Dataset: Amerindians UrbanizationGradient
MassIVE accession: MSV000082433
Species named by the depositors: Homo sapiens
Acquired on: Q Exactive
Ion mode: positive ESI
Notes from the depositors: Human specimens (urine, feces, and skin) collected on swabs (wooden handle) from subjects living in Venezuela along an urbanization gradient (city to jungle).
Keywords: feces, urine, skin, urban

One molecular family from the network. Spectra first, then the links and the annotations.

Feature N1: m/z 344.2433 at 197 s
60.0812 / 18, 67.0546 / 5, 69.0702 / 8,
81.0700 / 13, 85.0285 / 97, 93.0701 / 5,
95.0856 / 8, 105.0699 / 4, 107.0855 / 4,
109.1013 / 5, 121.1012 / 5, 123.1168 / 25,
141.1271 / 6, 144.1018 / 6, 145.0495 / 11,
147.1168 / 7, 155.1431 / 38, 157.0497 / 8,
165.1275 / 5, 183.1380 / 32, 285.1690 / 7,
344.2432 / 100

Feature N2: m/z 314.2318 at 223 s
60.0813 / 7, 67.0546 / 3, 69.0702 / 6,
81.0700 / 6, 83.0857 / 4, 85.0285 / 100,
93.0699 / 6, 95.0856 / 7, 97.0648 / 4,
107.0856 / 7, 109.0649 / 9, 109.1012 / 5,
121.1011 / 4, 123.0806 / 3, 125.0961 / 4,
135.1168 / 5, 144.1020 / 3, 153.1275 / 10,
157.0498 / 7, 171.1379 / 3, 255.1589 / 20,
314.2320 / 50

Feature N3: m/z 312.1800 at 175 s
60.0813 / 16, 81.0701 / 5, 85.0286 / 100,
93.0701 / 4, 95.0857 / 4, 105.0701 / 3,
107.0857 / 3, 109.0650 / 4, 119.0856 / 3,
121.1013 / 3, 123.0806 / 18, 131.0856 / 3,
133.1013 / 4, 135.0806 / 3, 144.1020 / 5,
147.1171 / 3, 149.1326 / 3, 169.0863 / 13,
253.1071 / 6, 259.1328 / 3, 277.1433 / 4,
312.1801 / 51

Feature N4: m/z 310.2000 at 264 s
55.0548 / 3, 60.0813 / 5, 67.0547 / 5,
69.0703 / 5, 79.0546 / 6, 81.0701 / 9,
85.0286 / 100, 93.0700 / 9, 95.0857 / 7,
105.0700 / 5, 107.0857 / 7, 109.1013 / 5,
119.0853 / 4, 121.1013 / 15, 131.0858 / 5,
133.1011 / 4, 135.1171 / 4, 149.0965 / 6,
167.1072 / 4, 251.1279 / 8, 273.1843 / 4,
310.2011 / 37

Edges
N2 vs N4: delta m/z 4.0318, +H4
N3 vs N4: delta m/z 1.9800, +O -CH2
N1 vs N4: delta m/z 34.0433, +CH6O

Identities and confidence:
N4: CAR 10:3, C17H27NO4, [M+H]+; acylcarnitine by its class-specific fragments.
N2: Main product ions: 255.1589 C14H23O4+, 157.0498 C7H9O4+, 153.1275 C10H17O+, 109.0649 C7H9O+, 95.0856 C7H11+, 85.0285 C4H5O2+. Fragments are those of a acylcarnitine. Mass fits CAR 10:1, C17H31NO4, as [M+H]+.
N3: Main product ions: 169.0863 C9H13O3+, 123.0806 C8H11O+, 85.0286 C4H5O2+, 60.0813 C3H10N+. Best ion formula, uncertain: C16H26NO5+.
N1: acylcarnitine; CAR 11:1;O; C18H33NO5; [M+H]+.
